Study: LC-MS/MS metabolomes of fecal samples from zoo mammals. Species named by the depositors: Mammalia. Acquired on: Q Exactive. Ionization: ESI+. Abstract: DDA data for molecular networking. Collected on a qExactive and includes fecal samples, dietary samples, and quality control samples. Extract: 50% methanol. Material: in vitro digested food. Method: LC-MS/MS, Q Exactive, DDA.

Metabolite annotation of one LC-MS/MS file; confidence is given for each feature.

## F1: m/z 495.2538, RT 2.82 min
1. (70.065, 33)
2. (86.096, 21)
3. (325.149, 28)
4. (335.205, 59)
5. (364.159, 117) <C14H23N5NaO5+>
6. (365.141, 36)
7. (382.169, 1000) <C14H25N5NaO6+>
8. (383.172, 79)
9. (477.243, 93) <C20H34N6NaO6+>
10. (478.227, 48) <C20H33N5NaO7+>
11. (495.254, 462) <C20H36N6NaO7+ (precursor)>
What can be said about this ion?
C20H36N6NaO7+; most likely C20H36N6O7 as [M+Na]+. No structure assigned. Confidence 0.98.

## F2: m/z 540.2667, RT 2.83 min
1. (60.045, 62) <C2H6NO+>
2. (70.065, 159) <C4H8N+>
3. (86.096, 392) <C5H12N+>
4. (117.066, 94) <C4H9N2O2+>
5. (132.102, 414) <C6H14NO2+>
6. (136.076, 1000) <C8H10NO+>
7. (145.061, 320) <C5H9N2O3+>
8. (159.076, 117) <C6H11N2O3+>
9. (173.129, 62) <C8H17N2O2+>
10. (192.102, 674) <C11H14NO2+>
11. (201.123, 185) <C9H17N2O3+>
12. (202.086, 78) <C12H12NO2+>
13. (219.134, 341) <C9H19N2O4+>
14. (228.098, 60) <C9H14N3O4+>
15. (230.081, 83) <C13H12NO3+>
16. (237.123, 730) <C12H17N2O3+>
17. (246.108, 161) <C9H16N3O5+>
18. (247.108, 365) <C13H15N2O3+>
19. (258.145, 211) <C11H20N3O4+>
20. (265.118, 316) <C13H17N2O4+>
21. (304.129, 246) <C15H18N3O4+>
22. (359.193, 76) <C15H27N4O6+>
Which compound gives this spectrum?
C24H38N5O9+; most likely C24H37N5O9 as [M+H]+. No structure assigned. Confidence 1.00.
Possible structures for C24H37N5O9 [M+H]+ (probability): CC(C)CC(NC(=O)C(CO)NC(=O)CNC(=O)C(NC(=O)C(N)Cc1ccc(O)cc1)C(C)O)C(=O)O (in silico) 0.17; none of these 0.83

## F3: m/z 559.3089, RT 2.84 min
1. (70.065, 160) <C4H8N+>
2. (72.081, 1000) <C4H10N+>
3. (86.096, 302) <C5H12N+>
4. (129.102, 119) <C6H13N2O+>
5. (147.076, 87) <C5H11N2O3+>
6. (157.097, 113) <C7H13N2O2+>
7. (169.097, 43) <C8H13N2O2+>
8. (185.165, 412) <C10H21N2O+>
9. (186.124, 118) <C8H16N3O2+>
10. (197.128, 41) <C10H17N2O2+>
11. (213.160, 195) <C11H21N2O2+>
12. (214.119, 307) <C9H16N3O3+>
13. (228.134, 119) <C10H18N3O3+>
14. (233.113, 117) <C9H17N2O5+>
15. (244.129, 193) <C10H18N3O4+>
16. (245.132, 145) <C19H17+>
17. (267.206, 43) <C15H27N2O2+>
18. (270.181, 46) <C13H24N3O3+>
19. (299.208, 210) <C14H27N4O3+>
20. (313.186, 42) <C13H29O8+>
21. (327.202, 131)
22. (398.275, 42)
What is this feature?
C24H43N6O9+; most likely C24H42N6O9 as [M+H]+. No structure assigned. Confidence 1.00.

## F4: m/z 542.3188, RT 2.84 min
1. (70.065, 399) <C4H8N+>
2. (72.081, 137) <C4H10N+>
3. (86.060, 30)
4. (86.096, 56) <C5H12N+>
5. (136.075, 37)
6. (148.061, 50) <C5H10NO4+>
7. (169.134, 541) <C9H17N2O+>
8. (170.137, 21)
9. (171.149, 212) <C9H19N2O+>
10. (197.128, 1000) <C10H17N2O2+>
11. (198.132, 41)
12. (199.144, 187) <C10H19N2O2+>
13. (247.129, 83) <C10H19N2O5+>
14. (296.197, 359) <C15H26N3O3+>
15. (297.200, 26)
16. (367.271, 23)
17. (395.266, 20)
Which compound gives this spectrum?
C25H44N5O8+; most likely C25H43N5O8 as [M+H]+. No structure assigned. Class: Polypeptides. Confidence 0.99.
Possible structures for C25H43N5O8 [M+H]+ (probability): CC(C)C(NC(=O)C1CCCN1)C(=O)NC(C(=O)NC(C(=O)NC(CCC(=O)O)C(=O)O)C(C)C)C(C)C (in silico) 0.14; none of these 0.86

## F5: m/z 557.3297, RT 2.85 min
1. (70.065, 230) <C4H8N+>
2. (72.081, 197) <C4H10N+>
3. (86.096, 49) <C5H12N+>
4. (130.050, 25)
5. (147.076, 306) <C5H11N2O3+>
6. (197.128, 134) <C10H17N2O2+>
7. (215.139, 35)
8. (227.102, 79) <C10H15N2O4+>
9. (244.129, 1000) <C10H18N3O4+>
10. (245.133, 34)
11. (343.197, 21)
What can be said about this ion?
Ion formula C25H45N6O8+; adduct and structure open. Class: Polypeptides. Confidence 1.00.
